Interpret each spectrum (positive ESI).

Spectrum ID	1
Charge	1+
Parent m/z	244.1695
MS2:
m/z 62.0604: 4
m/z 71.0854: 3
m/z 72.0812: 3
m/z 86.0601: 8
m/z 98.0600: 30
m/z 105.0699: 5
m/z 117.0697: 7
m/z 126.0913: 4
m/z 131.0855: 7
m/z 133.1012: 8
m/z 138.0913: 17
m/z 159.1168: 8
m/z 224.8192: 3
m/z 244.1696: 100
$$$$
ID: Tentative composition C16H22NO+. (p = 0.88). RT 5.3 min.
Fragment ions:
  m/z 62.0604 C2H8NO+
  m/z 71.0854 C5H11+
  m/z 72.0812 C4H10N+
  m/z 86.0601 C4H8NO+
  m/z 98.0600 C5H8NO+
  m/z 105.0699 C8H9+
  m/z 117.0697 C9H9+
  m/z 126.0913 C7H12NO+
  m/z 131.0855 C10H11+
  m/z 133.1012 C10H13+
  m/z 138.0913 C8H12NO+
  m/z 159.1168 C12H15+
  m/z 244.1696 C16H22NO+ (precursor)

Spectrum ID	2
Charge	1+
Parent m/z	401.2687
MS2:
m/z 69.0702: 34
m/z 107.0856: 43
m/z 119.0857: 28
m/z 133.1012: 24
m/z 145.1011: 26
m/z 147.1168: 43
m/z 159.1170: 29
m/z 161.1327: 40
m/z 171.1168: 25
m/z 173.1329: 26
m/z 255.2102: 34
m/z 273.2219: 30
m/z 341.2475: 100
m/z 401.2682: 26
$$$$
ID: Ion C25H37O4+, likely [M+H]+ of C25H36O4; structure open. (p = 0.78). RT 5.3 min.
Fragment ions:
  m/z 69.0702 C5H9+
  m/z 107.0856 C8H11+
  m/z 119.0857 C9H11+
  m/z 133.1012 C10H13+
  m/z 145.1011 C11H13+
  m/z 147.1168 C11H15+
  m/z 159.1170 C12H15+
  m/z 161.1327 C12H17+
  m/z 171.1168 C13H15+
  m/z 173.1329 C13H17+
  m/z 255.2102 C19H27+
  m/z 273.2219 C19H29O+
  m/z 341.2475 C23H33O2+
  m/z 401.2682 C25H37O4+ (precursor)
Chance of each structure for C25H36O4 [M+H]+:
  0.43 CC(=O)OC1CCC2(C)C(CCC3C4=CCC(C5COC(=O)C5)C4(C)CCC32)C1
  0.05 CC(=O)OC1CCC2(C)C(CCC3C4=CCC(C5CCOC5=O)C4(C)CCC32)C1
  0.04 C=C1CC2(CCC3(C)C(CCC4C3CCC3(C)C(OC(C)=O)CCC43)C2)OC1=O
  0.48 not listed

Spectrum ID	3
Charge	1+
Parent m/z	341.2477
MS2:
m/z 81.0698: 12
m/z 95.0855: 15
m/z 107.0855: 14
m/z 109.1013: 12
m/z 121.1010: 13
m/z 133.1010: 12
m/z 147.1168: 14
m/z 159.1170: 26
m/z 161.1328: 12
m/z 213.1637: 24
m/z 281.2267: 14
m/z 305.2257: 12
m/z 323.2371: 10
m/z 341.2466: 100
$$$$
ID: Ion formula C23H33O2+; adduct and structure open. Class: Steroids and steroid derivatives. (p = 1.00) May be an in-source fragment of scan 2. RT 5.4 min.
Fragment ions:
  m/z 81.0698 C6H9+
  m/z 95.0855 C7H11+
  m/z 107.0855 C8H11+
  m/z 109.1013 C8H13+
  m/z 121.1010 C9H13+
  m/z 133.1010 C10H13+
  m/z 147.1168 C11H15+
  m/z 159.1170 C12H15+
  m/z 161.1328 C12H17+
  m/z 213.1637 C16H21+
  m/z 281.2267 C21H29+
  m/z 305.2257 C23H29+
  m/z 323.2371 C23H31O+
  m/z 341.2466 C23H33O2+ (precursor)

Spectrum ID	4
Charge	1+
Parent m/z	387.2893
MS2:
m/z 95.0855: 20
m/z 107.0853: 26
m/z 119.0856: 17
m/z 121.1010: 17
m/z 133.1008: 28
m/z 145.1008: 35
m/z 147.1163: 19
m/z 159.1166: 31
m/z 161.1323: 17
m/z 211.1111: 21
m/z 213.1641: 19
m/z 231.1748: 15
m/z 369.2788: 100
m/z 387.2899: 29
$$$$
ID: Ion formula C25H39O3+; adduct and structure open. Class: Steroids and steroid derivatives. (p = 1.00). RT 5.2 min.
Fragment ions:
  m/z 95.0855 C7H11+
  m/z 107.0853 C8H11+
  m/z 119.0856 C9H11+
  m/z 121.1010 C9H13+
  m/z 133.1008 C10H13+
  m/z 145.1008 C11H13+
  m/z 147.1163 C11H15+
  m/z 159.1166 C12H15+
  m/z 161.1323 C12H17+
  m/z 211.1111 C15H15O+
  m/z 213.1641 C16H21+
  m/z 231.1748 C16H23O+
  m/z 369.2788 C25H37O2+
  m/z 387.2899 C25H39O3+ (precursor)

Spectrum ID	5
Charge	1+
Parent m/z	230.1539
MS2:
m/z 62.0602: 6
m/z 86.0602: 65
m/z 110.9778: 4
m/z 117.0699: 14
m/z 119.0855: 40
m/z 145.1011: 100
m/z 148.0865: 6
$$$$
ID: Ion formula C15H20NO+; adduct and structure open. (p = 0.99). RT 5.3 min.
Fragment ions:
  m/z 62.0602 C2H8NO+
  m/z 86.0602 C4H8NO+
  m/z 117.0699 C9H9+
  m/z 119.0855 C9H11+
  m/z 145.1011 C11H13+

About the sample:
Source given for the study: environmental samples
Acquired on: Q Exactive
Study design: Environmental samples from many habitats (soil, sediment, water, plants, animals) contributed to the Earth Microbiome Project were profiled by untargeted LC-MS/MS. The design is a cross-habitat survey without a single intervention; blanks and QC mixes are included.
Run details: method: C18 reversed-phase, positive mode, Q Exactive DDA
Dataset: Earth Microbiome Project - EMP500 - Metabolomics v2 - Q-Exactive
